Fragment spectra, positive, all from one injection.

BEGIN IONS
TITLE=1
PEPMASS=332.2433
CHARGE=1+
314.2328 4 C17H32NO4+ (H2O lost)
269.1753 5 C15H25O4+ (C2H9NO lost)
268.1625 3
252.1679 15
251.1642 100 C15H23O3+ (C2H11NO2 lost)
234.1572 4
233.1536 24 C15H21O2+ (C2H13NO3 lost)
215.1430 7 C15H19O+
191.1432 7
177.0330 8
175.1120 10 C12H15O+
173.1326 6 C13H17+
170.1255 6
169.1224 39 C10H17O2+
169.0860 4
157.1014 4 C12H13+
153.0909 7 C9H13O2+
151.1117 21 C10H15O+
149.0962 6 C10H13O+
149.0598 7 C9H9O2+
141.0911 4
135.0806 8 C9H11O+
133.1014 18 C10H13+
131.0856 4
125.0963 16 C8H13O+
123.0807 13 C8H11O+
113.0600 4
111.0808 9 C7H11O+
109.0651 11 C7H9O+
101.0603 3
99.0445 13 C5H7O2+
95.0860 5 C7H11+
93.0704 11 C7H9+
85.0653 11 C5H9O+
81.0705 5 C6H9+
74.0971 4
END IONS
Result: C17H34NO5+; most likely C17H30O5 as [M+NH4]+. No structure assigned. Confidence 0.79. Eluted at 3.0 min.

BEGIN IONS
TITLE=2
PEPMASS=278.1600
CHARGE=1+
243.1228 8 C12H19O5+ (H2O + NH3 lost)
227.1278 4
226.1156 3
225.1121 25 C12H17O4+ (2 H2O + NH3 lost)
219.0570 10
216.1404 3
216.1314 13
215.1279 70 C11H19O4+ (CH5NO2 lost)
207.1016 6 C12H15O3+ (H9NO3 lost)
204.0442 4
198.1207 9
197.1172 100 C11H17O3+ (CH7NO3 lost)
189.1122 8 C9H17O4+ (C3H7NO2 lost)
179.1067 15 C11H15O2+ (CH9NO4 lost)
171.1016 13 C9H15O3+
169.1224 3
161.0959 8 C11H13O+
153.0910 17 C9H13O2+
151.1118 6 C10H15O+
149.0235 5 C8H5O3+
135.0805 4
133.1013 14 C10H13+
127.1122 9 C8H15O+
125.0963 12 C8H13O+
109.1016 6 C8H13+
107.0859 6 C8H11+
99.0445 4
97.1017 7 C7H13+
97.0653 3
93.0705 6 C7H9+
91.0548 3
83.0861 3
81.0705 4 C6H9+
71.0135 3
67.0550 6 C5H7+
55.0550 3
END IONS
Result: C12H24NO6+; most likely C12H20O6 as [M+NH4]+. No structure assigned. Confidence 0.96. Eluted at 2.9 min.
Candidates for C12H20O6 [M+NH4]+, with the chance of each: 0.14 O=C(O)CCCCCCCC(=O)CC(O)C(=O)O (in silico) | 0.09 8-[(2S,4S)-2,4-dihydroxy-3-oxooxolan-2-yl]octanoic acid, O=C(O)CCCCCCCC1(O)OCC(O)C1=O | 0.77 not listed

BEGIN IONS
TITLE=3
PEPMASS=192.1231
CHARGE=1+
188.9249 29
175.0966 23 C8H15O4+ (NH3 lost)
170.9731 25
170.9141 20
169.2006 6
168.9470 5
158.0893 9
157.0861 76 C8H13O3+ (H2O + NH3 lost)
157.0493 7
151.9377 7
150.9354 6
149.0597 10
141.0578 6
140.0790 7
139.0754 100 C8H11O2+ (2 H2O + NH3 lost)
135.0441 13
129.0912 8 C7H13O2+ (CH5NO2 lost)
129.0549 39 C6H9O3+ (C2H9NO lost)
128.0196 14
127.0756 8 C7H11O2+ (CH7NO2 lost)
115.0757 38 C6H11O2+ (C2H7NO2 lost)
111.0808 34 C7H11O+ (CH7NO3 lost)
107.9603 14
101.0602 12 C5H9O2+ (C3H9NO2 lost)
97.0652 32 C6H9O+ (C2H9NO3 lost)
95.0496 5 C6H7O+ (C2H11NO3 lost)
87.0446 25 C4H7O2+
86.0606 20
83.0861 8 C6H11+
71.0498 7 C4H7O+
69.0706 11 C5H9+
69.0341 7 C4H5O+
61.0404 5
58.0660 10
55.0549 6 C4H7+
END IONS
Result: The ion is C8H18NO4+. Confidence 1.00. Eluted at 0.5 min.

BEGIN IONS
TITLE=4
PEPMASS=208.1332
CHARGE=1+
208.1332 97 C12H18NO2+ precursor
203.9387 10
185.9281 8
184.9695 22
153.0780 7
123.0999 13
122.0966 100 C8H12N+ (C4H6O2 lost)
120.9944 5
116.9700 5
87.0446 50 C4H7O2+
84.9602 15
84.0713 5
68.9149 6
END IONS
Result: The ion is C12H18NO2+. Confidence 0.98. Eluted at 0.8 min.
Candidates for C12H18NO2 [M]+, with the chance of each: 0.44 4-(2,4,6-trimethylpyridin-1-ium-1-yl)butanoic acid, Cc1cc(C)[n+](CCCC(=O)O)c(C)c1 | 0.56 not listed

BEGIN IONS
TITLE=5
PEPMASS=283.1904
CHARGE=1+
265.1798 22 C16H25O3+ (H2O lost)
247.1693 20 C16H23O2+ (2 H2O lost)
223.1692 9 C14H23O2+ (C2H4O2 lost)
205.1588 13 C14H21O+ (C2H6O3 lost)
201.1640 11 C15H21+ (CH6O4 lost)
195.1745 9 C13H23O+ (C3H4O3 lost)
187.1482 9 C14H19+ (C2H8O4 lost)
177.1638 10 C13H21+
167.1066 11 C10H15O2+
151.1118 33 C10H15O+
151.0754 16 C9H11O2+
149.0962 28 C10H13O+
145.1012 7 C11H13+
135.1169 8 C10H15+
133.0649 13 C9H9O+
131.0857 23 C10H11+
125.0963 7 C8H13O+
125.0599 13 C7H9O2+
121.1014 23 C9H13+
119.0857 7 C9H11+
109.1017 7 C8H13+
109.0651 9 C7H9O+
107.0859 39 C8H11+
105.0702 44 C8H9+
99.0809 71 C6H11O+
99.0445 17 C5H7O2+
97.0653 8 C6H9O+
95.0861 11 C7H11+
93.0704 23 C7H9+
91.0547 10 C7H7+
83.0497 7 C5H7O+
81.0705 29 C6H9+
79.0549 23 C6H7+
71.0862 100 C5H11+
71.0498 6 C4H7O+
67.0550 13 C5H7+
END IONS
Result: The ion is C16H27O4+. Confidence 1.00. Eluted at 3.0 min.

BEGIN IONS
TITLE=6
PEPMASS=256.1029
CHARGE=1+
240.1234 8
240.0865 23
207.0499 10 C7H11O7+ (CH7NO lost)
204.2414 9
203.0548 8 C8H11O6+ (2 H2O + NH3 lost)
189.0395 29 C7H9O6+ (CH9NO2 lost)
188.0232 8
184.0738 11
181.8058 6
171.0290 8 C7H7O5+ (CH11NO3 lost)
157.0134 15 C6H5O5+ (C2H13NO3 lost)
128.0022 5
125.0712 16
125.0002 13
123.1274 6
115.0392 18 C5H7O3+
114.0667 6
113.9639 10
110.8699 5
110.0716 6
108.0448 8
104.1074 100
97.0289 8 C5H5O2+
89.0603 13 C4H9O2+
87.0446 6 C4H7O2+
86.0970 11
84.0811 5
72.8993 5
67.0551 5 C5H7+
60.0816 5
END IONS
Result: The ion is C8H18NO8+. Confidence 0.99. Eluted at 0.3 min.

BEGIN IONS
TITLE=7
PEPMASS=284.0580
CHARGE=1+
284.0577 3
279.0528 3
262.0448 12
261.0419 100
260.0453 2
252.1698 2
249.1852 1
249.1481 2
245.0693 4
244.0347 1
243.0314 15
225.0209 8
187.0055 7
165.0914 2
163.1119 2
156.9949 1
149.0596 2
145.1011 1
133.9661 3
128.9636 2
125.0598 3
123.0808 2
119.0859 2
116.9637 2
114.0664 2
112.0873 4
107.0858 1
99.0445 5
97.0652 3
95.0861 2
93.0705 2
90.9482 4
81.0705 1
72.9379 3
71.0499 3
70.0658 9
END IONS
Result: No annotation. Eluted at 3.1 min.

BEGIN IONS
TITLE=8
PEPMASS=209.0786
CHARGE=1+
209.0785 100 C9H14NaO4+ precursor
205.9274 21
203.9385 14
187.9168 72
181.0859 30
167.0702 77 C9H11O3+ (H3NaO lost)
161.0598 6
151.0390 9
149.0595 44 C9H9O2+ (H5NaO2 lost)
136.1082 6
135.0803 6 C9H11O+ (H3NaO3 lost)
123.1290 7
122.0965 8
121.0651 15 C8H9O+ (CH5NaO3 lost)
117.0773 7
105.0340 14 C7H5O+
101.0344 6
97.0153 6
87.0447 13 C4H7O2+
82.0658 7
61.0095 5
52.0453 5
END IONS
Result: C9H14NaO4+; most likely C9H14O4 as [M+Na]+. No structure assigned. This ion alone may not settle the call. Confidence 0.92. Eluted at 0.9 min.

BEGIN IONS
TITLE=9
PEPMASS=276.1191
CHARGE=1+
276.1211 4 C10H18N3O6+ precursor
260.0764 7
206.9905 5
205.9505 6
203.9955 7
192.9808 7
177.9925 8
177.9561 6
175.9766 7
168.0658 5 C8H10NO3+
163.0615 13 C6H11O5+
151.9770 9
150.9928 6
148.0605 49 C5H10NO4+
147.0765 38 C5H11N2O3+
143.1181 8 C7H15N2O+
142.0265 31 C6H6O4+•
140.0344 5 C6H6NO3+
137.0459 10
133.9663 10
132.0116 5
131.9747 6
130.0862 5 C6H12NO2+
130.0501 100 C5H8NO3+
127.0392 6 C6H7O3+
125.0712 7 C6H9N2O+
116.0711 5 C5H10NO2+
114.0556 5 C5H8NO2+
102.0555 19 C4H8NO2+
101.0715 6 C4H9N2O+
98.0605 6 C5H8NO+
90.9483 4
84.0814 11 C5H10N+
84.0450 50 C4H6NO+
72.0815 14 C4H10N+
70.0659 17 C4H8N+
END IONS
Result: The ion is C10H18N3O6+. Likely class: Carboxylic acids and derivatives. Confidence 1.00. Eluted at 0.3 min.

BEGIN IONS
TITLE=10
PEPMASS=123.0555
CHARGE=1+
123.0555 100 C6H7N2O+ precursor
107.0706 1
106.0291 1 C6H4NO+ (NH3 lost)
100.0248 3
96.0449 4 C5H6NO+ (HCN lost)
95.0497 2
89.0602 1
88.0237 3
81.0705 1
80.0501 10 C5H6N+ (HNCO lost)
79.0185 5 C5H3O+ (CH4N2 lost)
70.0133 1
56.9656 1
55.9352 1
END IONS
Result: Nicotinamide, NC(=O)c1cccnc1; C6H6N2O, [M+H]+. No standard was run. Likely class: Pyridines and derivatives. Confidence 0.92. Eluted at 0.3 min.
Candidates for C6H6N2O [M+H]+, with the chance of each: 0.92 Nicotinamide, NC(=O)c1cccnc1 | 0.08 not listed

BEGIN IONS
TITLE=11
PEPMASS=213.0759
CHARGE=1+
213.0761 11 C10H13O5+ precursor
190.9885 8
172.9782 7
169.0857 8 C9H13O3+ (CO2 lost)
167.0703 14 C9H11O3+ (CH2O2 lost)
163.0391 54 C9H7O3+ (CH6O2 lost)
155.0704 100 C8H11O3+ (C2H2O2 lost)
154.1230 11
149.9405 11
149.0966 16
146.0267 6
140.0469 70 C7H8O3+•
135.0444 19 C8H7O2+ (C2H6O3 lost)
123.0446 8 C7H7O2+ (C3H6O3 lost)
119.0859 8
109.0651 8 C7H9O+
107.0860 8 C8H11+
107.0495 38 C7H7O+
100.1127 17
95.0498 18 C6H7O+
93.0707 11 C7H9+
89.0796 9
88.0763 52
81.0706 10 C6H9+
79.0550 6 C6H7+
72.0815 11
70.0659 8
52.9751 5
52.0284 6
END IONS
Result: C10H13O5+; most likely C10H12O5 as [M+H]+. No structure assigned. Confidence 0.96. Eluted at 2.1 min.
Candidates for C10H12O5 [M+H]+, with the chance of each: 0.52 Danielone, COc1cc(C(=O)CO)cc(OC)c1O | 0.03 2-hydroxy-1-(3-hydroxy-2,4-dimethoxyphenyl)ethanone, COc1ccc(C(=O)CO)c(OC)c1O | 0.45 not listed

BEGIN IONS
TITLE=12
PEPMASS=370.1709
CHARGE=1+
307.1032 5 C12H19O9+ (C2H9NO lost)
289.0921 6 C12H17O8+ (C2H11NO2 lost)
187.0602 8 C8H11O5+
163.0600 41 C6H11O5+
147.8673 4
145.0495 65 C6H9O4+
128.0426 5
127.0392 100 C6H7O3+
109.0289 13 C6H5O2+
104.0429 5
103.0393 78 C4H7O3+
99.0445 10 C5H7O2+
97.0289 15 C5H5O2+
91.8867 6
85.0290 73 C4H5O2+
56.0674 4
END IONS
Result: C14H28NO10+; most likely C14H24O10 as [M+NH4]+. No structure assigned. Confidence 1.00. Eluted at 1.2 min.
Candidates for C14H24O10 [M+NH4]+, with the chance of each: 0.23 CCOC1OC(COC(=O)CC(C)(O)CC(=O)O)C(O)C(O)C1O | 0.07 CCOC1OC(CO)C(OC(=O)CC(C)(O)CC(=O)O)C(O)C1O | 0.70 not listed

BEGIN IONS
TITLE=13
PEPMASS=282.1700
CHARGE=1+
282.1700 100 C15H24NO4+ precursor
242.9946 3
239.1491 9
209.1046 3
197.1365 5
196.1333 32 C11H18NO2+ (C4H6O2 lost)
177.1124 2
165.1149 4 C10H15NO+•
133.0859 7
107.0270 1
89.0603 10
87.0446 20 C4H7O2+
84.9570 1
83.0862 2 C6H11+
55.0642 1
END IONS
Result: The ion is C15H24NO4+. Confidence 1.00. Eluted at 1.0 min.

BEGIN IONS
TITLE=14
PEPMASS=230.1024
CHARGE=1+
230.1026 11 C10H16NO5+ precursor
212.0918 38 C10H14NO4+ (H2O lost)
207.0080 5
204.0320 8
195.0848 6
194.0813 45 C10H12NO3+ (2 H2O lost)
188.0369 6
182.0814 35 C9H12NO3+ (CH4O2 lost)
171.0628 4
170.1176 5
170.0811 7 C8H12NO3+ (C2H4O2 lost)
166.0861 4
161.9609 13
146.9614 5
143.0895 17
142.0864 84 C7H12NO2+ (C3H4O3 lost)
131.9743 13
130.9665 6
128.9509 10
124.0759 8 C7H10NO+
114.0552 7 C5H8NO2+
113.9640 33
109.0287 5 C6H5O2+
98.0605 90 C5H8NO+
97.0289 38 C5H5O2+
90.9483 4
87.0639 5
87.0446 4 C4H7O2+
86.0970 39 C5H12N+
86.0606 100 C4H8NO+
72.9378 5
70.0658 45 C4H8N+
69.0342 5 C4H5O+
60.0816 19 C3H10N+
58.0659 9 C3H8N+
55.0187 4 C3H3O+
END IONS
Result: Tentative composition C10H16NO5+. Confidence 0.74. Eluted at 0.4 min.

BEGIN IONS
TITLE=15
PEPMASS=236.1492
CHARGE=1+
219.1384 5
219.1016 4
213.9226 9
201.1123 12 C10H17O4+ (H2O + NH3 lost)
186.1126 3
183.9123 3
183.1016 3
179.1071 4
174.1205 13
173.1173 100 C9H17O3+ (CH5NO2 lost)
172.9777 5
172.9523 4
159.0654 5 C7H11O4+ (C3H11NO lost)
156.1101 6
155.1067 91 C9H15O2+ (CH7NO3 lost)
151.1113 3
137.0962 4 C9H13O+ (CH9NO4 lost)
133.1010 4
119.0858 5 C9H11+
109.1016 35 C8H13+
107.0858 4 C8H11+
103.1247 3
97.0650 3
95.0860 6 C7H11+
90.9771 4
83.0861 3
83.0497 4
73.0656 4
71.0498 3
70.0659 2
69.0706 2
67.0550 8 C5H7+
57.0343 3
END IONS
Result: C10H22NO5+; most likely C10H18O5 as [M+NH4]+. No structure assigned. Confidence 0.94. Eluted at 2.8 min.
Candidates for C10H18O5 [M+NH4]+, with the chance of each: 0.24 2-Hydroxydecanedioic acid, O=C(O)CCCCCCCC(O)C(=O)O | 0.76 not listed

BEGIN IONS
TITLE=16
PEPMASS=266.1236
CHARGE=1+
266.1237 22 C10H20NO7+ precursor
258.8820 3
249.1163 13
248.1128 100 C10H18NO6+ (H2O lost)
230.1024 17 C10H16NO5+ (2 H2O lost)
194.0818 3
182.0814 15 C9H12NO3+ (CH8O4 lost)
174.9684 4
168.0655 3
164.0707 3
138.8258 3
136.0619 5
132.0768 11
128.0709 6 C6H10NO2+
122.0718 4
116.0709 19 C5H10NO2+
104.1077 4
104.0709 7 C4H10NO2+
98.0605 15 C5H8NO+
97.0288 3
87.0446 8 C4H7O2+
86.0606 8 C4H8NO+
72.9519 3
67.0247 3
50.9978 2
END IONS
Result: C10H20NO7+; most likely C10H19NO7 as [M+H]+. No structure assigned. Confidence 0.96. Eluted at 0.3 min.
Candidates for C10H19NO7 [M+H]+, with the chance of each: 0.30 1-[(3-carboxypropyl)amino]-1-deoxy-fructofuranose, O=C(O)CCCNCC1(O)OC(CO)C(O)C1O | 0.09 O=C(O)CCCNCC1(O)OCC(O)C(O)C1O | 0.06 O=C(O)CCCNC1C(O)OC(CO)C(O)C1O | 0.04 O=C(O)CCCNCC(=O)C(O)C(O)C(O)CO | 0.03 O=C(O)CCCNCC1OC(O)(CO)C(O)C1O | 0.48 not listed

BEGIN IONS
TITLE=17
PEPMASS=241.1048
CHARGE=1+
241.1047 100 C10H18NaO5+ precursor
225.1122 34
223.1329 6
207.1015 29
205.1220 6
195.0995 11 C9H16NaO3+ (CH2O2 lost)
189.0912 29
183.1018 36 C10H15O3+ (H3NaO2 lost)
179.1066 9
177.1276 7
171.0805 7
165.0910 15 C10H13O2+ (H5NaO3 lost)
161.0965 11
159.9691 8
143.1067 10 C8H15O2+ (C2H3NaO3 lost)
137.0963 15 C9H13O+
133.1014 6
131.9743 9
125.0963 15 C8H13O+
123.0806 34 C8H11O+
121.1014 8 C9H13+
119.0860 12 C9H11+
111.0807 6 C7H11O+
109.0652 8 C7H9O+
107.0860 8 C8H11+
105.0702 9 C8H9+
99.0808 7 C6H11O+
99.0445 28 C5H7O2+
97.0654 9 C6H9O+
95.0861 20 C7H11+
95.0496 9 C6H7O+
93.0704 9 C7H9+
91.8862 6
81.0706 11 C6H9+
71.0500 6 C4H7O+
57.0343 6 C3H5O+
END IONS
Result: C10H18NaO5+; most likely C10H18O5 as [M+Na]+. No structure assigned. This ion alone may not settle the call. Confidence 0.91. Eluted at 2.8 min.

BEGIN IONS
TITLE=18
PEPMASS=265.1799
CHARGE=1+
265.1798 19 C16H25O3+ precursor
249.1485 29 C15H21O3+ (CH4 lost)
247.1693 16 C16H23O2+ (H2O lost)
209.1173 100 C12H17O3+ (C4H8 lost)
205.1589 10 C14H21O+ (C2H4O2 lost)
191.1068 16 C12H15O2+ (C4H10O lost)
167.1066 18 C10H15O2+ (C6H10O lost)
151.1117 11 C10H15O+
149.0961 19 C10H13O+
145.1012 15 C11H13+
139.1118 9 C9H15O+
133.1013 9 C10H13+
131.0857 20 C10H11+
129.0549 15 C6H9O3+
125.0599 24 C7H9O2+
123.0807 10 C8H11O+
121.1014 22 C9H13+
119.0858 13 C9H11+
117.0702 13 C9H9+
113.0599 9 C6H9O2+
111.0444 9 C6H7O2+
109.1015 23 C8H13+
107.0859 19 C8H11+
105.0703 16 C8H9+
101.0602 11 C5H9O2+
99.0809 15 C6H11O+
99.0446 11 C5H7O2+
95.0860 12 C7H11+
95.0496 15 C6H7O+
93.0704 24 C7H9+
91.0547 12 C7H7+
83.0498 9 C5H7O+
81.0705 22 C6H9+
79.0548 18 C6H7+
71.0862 24 C5H11+
67.0550 38 C5H7+
END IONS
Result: The ion is C16H25O3+. Confidence 0.99. Eluted at 3.0 min.

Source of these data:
Organism or sample type: Homo sapiens
Acquired on: Q Exactive
Study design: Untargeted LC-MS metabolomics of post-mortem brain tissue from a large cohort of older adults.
Material: brain tissue
Project: ROSMAP - U19-600 LCMS Metabolomics Sample Cohort
